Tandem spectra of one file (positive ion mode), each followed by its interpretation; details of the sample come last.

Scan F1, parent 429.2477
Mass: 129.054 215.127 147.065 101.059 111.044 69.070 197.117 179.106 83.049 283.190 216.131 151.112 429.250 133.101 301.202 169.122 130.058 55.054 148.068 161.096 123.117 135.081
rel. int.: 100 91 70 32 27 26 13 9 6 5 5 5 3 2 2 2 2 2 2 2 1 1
label: [C6H9O3+] [C11H19O4+] [C6H11O4+] [C5H9O2+] [C6H7O2+] [C5H9+] [C11H17O3+] [C11H15O2+] [C5H7O+] [C16H27O4+] - [C10H15O+] [C22H37O8+ (precursor)] - - - - - - - - -
Call: Composition C22H37O8+; not identified further. RT 957 s.

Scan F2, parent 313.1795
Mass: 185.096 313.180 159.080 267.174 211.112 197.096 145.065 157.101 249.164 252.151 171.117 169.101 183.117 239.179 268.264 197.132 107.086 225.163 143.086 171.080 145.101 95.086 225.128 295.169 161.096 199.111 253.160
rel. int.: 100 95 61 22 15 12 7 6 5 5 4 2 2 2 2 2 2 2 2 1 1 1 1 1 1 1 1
label: [C13H13O+] [C20H25O3+ (precursor)] [C11H11O+] [C19H23O+] [C15H15O+] [C14H13O+] [C10H9O+] [C12H13+] [C19H21+] - - - - - - - - - - - - - - - - - -
Call: Composition C20H25O3+; not identified further. Likely class: Prenol lipids. RT 958 s.

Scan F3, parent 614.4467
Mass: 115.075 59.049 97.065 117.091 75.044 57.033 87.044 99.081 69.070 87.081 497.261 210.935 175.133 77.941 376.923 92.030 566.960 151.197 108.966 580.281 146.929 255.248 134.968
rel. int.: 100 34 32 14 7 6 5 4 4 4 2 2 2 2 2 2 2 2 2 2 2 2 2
label: [C6H11O2+] [C3H7O+] [C6H9O+] [C6H13O2+] [C3H7O2+] [C3H5O+] [C4H7O2+] [C6H11O+] [C5H9+] [C5H11O+] - - - - - - - - - - - - -
Call: C30H64NO11+; most likely C30H60O11 as [M+NH4]+. No structure assigned. Likely class: Organooxygen compounds. RT 972 s.
Candidates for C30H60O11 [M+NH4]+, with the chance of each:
13% CC(O)COC(C)COC(C)COC(C)COC(C)COC(C)COC(C)COC(C)COC(C)COCC1CO1 (in silico)
87% other

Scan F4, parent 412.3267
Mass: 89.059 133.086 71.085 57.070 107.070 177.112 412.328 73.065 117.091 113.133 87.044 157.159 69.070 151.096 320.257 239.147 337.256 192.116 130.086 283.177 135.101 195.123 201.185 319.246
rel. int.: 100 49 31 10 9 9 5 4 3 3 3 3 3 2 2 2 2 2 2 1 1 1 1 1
label: [C4H9O2+] [C6H13O3+] [C5H11+] [C4H9+] [C4H11O3+] [C8H17O4+] [C20H46NO7+ (precursor)] [C4H9O+] - - - - - - - - - - - - - - - -
Call: C20H46NO7+; most likely C20H42O7 as [M+NH4]+. No structure assigned. Likely class: Organooxygen compounds. RT 973 s.
Candidates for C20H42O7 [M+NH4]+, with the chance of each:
47% CCCCCCCCOCCOCCOCCOCCOCCOCCO
4% CCCCC(CC)COCCOCCOCCOCCOCCOCCO
49% other

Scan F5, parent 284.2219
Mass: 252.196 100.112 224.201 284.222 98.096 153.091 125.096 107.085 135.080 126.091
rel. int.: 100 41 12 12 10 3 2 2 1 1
label: [C15H26NO2+] [C6H14N+] [C14H26NO+] [C16H30NO3+ (precursor)] [C6H12N+] - - - - -
Call: C16H30NO3+; most likely C16H29NO3 as [M+H]+. No structure assigned. RT 975 s.
Candidates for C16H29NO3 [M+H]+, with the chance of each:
34% methyl 9-(azepan-1-yl)-9-oxononanoate, COC(=O)CCCCCCCC(=O)N1CCCCCC1
66% other

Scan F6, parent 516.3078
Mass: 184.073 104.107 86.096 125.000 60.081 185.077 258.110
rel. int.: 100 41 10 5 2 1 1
label: [C5H15NO4P+] [C5H14NO+] [C5H12N+] [C2H6O4P+] - - -
Call: LPC 18:4, C26H46NO7P, [M+H]+; lysophosphatidylcholine by its class-specific fragments. Double-bond position and branching are not determined. RT 976 s.

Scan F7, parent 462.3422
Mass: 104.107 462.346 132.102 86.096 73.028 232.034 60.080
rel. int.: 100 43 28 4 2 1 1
label: [C5H14NO+] [C24H48NO7+ (precursor)] [C6H14NO2+] - - - -
Call: Composition C24H48NO7+; not identified further. RT 976 s.

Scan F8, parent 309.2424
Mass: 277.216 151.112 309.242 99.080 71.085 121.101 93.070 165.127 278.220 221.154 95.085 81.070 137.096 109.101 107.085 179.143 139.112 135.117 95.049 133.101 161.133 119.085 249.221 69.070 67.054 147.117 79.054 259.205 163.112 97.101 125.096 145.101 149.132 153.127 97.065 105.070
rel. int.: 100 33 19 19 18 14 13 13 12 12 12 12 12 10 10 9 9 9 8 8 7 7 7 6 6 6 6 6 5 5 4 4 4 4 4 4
label: [C18H29O2+] [C10H15O+] [C19H33O3+ (precursor)] [C6H11O+] [C5H11+] [C9H13+] [C7H9+] [C11H17O+] - [C14H21O2+] [C7H11+] [C6H9+] [C9H13O+] [C8H13+] [C8H11+] [C12H19O+] [C9H15O+] [C10H15+] [C6H7O+] [C10H13+] [C12H17+] [C9H11+] [C17H29O+] [C5H9+] [C5H7+] [C11H15+] [C6H7+] [C18H27O+] [C11H15O+] [C7H13+] [C8H13O+] [C11H13+] [C11H17+] [C10H17O+] [C6H9O+] -
Call: Composition C19H33O3+; not identified further. Likely class: Fatty Acyls. May be an in-source fragment. RT 977 s.

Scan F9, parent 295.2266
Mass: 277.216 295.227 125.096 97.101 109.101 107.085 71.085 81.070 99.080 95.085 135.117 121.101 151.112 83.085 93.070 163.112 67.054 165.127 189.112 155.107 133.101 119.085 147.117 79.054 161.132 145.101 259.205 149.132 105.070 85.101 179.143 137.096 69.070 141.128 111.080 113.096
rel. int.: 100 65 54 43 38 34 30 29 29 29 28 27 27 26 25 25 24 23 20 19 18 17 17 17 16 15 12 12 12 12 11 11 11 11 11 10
label: [C18H29O2+] [C18H31O3+ (precursor)] [C8H13O+] [C7H13+] [C8H13+] [C8H11+] [C5H11+] [C6H9+] [C6H11O+] [C7H11+] [C10H15+] [C9H13+] [C10H15O+] [C6H11+] [C7H9+] [C11H15O+] [C5H7+] [C11H17O+] - [C9H15O2+] [C10H13+] [C9H11+] [C11H15+] [C6H7+] [C12H17+] [C11H13+] [C18H27O+] [C11H17+] [C8H9+] [C6H13+] [C12H19O+] [C9H13O+] [C5H9+] [C9H17O+] [C7H11O+] [C7H13O+]
Call: Composition C18H31O3+; not identified further. RT 985 s.

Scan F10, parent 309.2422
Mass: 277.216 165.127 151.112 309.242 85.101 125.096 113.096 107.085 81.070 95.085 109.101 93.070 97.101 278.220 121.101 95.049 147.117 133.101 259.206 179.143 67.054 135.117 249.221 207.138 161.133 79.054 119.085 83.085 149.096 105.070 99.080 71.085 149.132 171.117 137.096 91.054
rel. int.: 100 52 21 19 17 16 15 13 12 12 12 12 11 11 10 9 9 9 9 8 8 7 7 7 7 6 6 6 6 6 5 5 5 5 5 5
label: [C18H29O2+] [C11H17O+] [C10H15O+] [C19H33O3+ (precursor)] [C6H13+] [C8H13O+] [C7H13O+] [C8H11+] [C6H9+] [C7H11+] [C8H13+] [C7H9+] [C7H13+] - [C9H13+] [C6H7O+] [C11H15+] [C10H13+] [C18H27O+] [C12H19O+] [C5H7+] [C10H15+] [C17H29O+] [C13H19O2+] [C12H17+] [C6H7+] [C9H11+] [C6H11+] [C10H13O+] [C8H9+] [C6H11O+] [C5H11+] [C11H17+] - [C9H13O+] [C7H7+]
Call: Composition C19H33O3+; not identified further. Likely class: Fatty Acyls. RT 986 s.

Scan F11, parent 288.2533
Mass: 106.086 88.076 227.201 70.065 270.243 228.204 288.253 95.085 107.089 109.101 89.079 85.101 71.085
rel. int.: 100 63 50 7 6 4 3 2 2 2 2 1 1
label: [C4H12NO2+] [C4H10NO+] [C14H27O2+] [C4H8N+] [C16H32NO2+] - [C16H34NO3+ (precursor)] [C7H11+] - [C8H13+] - [C6H13+] [C5H11+]
Call: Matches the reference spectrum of Lauryl diethanolamide. Formula C16H33NO3, ion [M+H]+, structure CCCCCCCCCCCC(=O)N(CCO)CCO. The spectrum does not place double bonds or branches. Class: Lipids and lipid-like molecules / Fatty Acyls. RT 987 s.

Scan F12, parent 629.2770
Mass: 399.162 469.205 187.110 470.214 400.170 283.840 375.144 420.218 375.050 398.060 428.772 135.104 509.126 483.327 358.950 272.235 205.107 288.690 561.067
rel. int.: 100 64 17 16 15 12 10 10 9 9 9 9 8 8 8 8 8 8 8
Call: No confident match or formula. RT 990 s.

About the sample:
Source given for the study: environmental samples
Instrument: Q Exactive
Preparation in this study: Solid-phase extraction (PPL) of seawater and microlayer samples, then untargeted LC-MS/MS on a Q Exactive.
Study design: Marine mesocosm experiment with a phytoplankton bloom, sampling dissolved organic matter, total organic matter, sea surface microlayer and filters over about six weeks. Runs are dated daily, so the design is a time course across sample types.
Setting: seaspray mesocosm
Material: total organic matter
Extract: solid-phase extraction (PPL)
Title: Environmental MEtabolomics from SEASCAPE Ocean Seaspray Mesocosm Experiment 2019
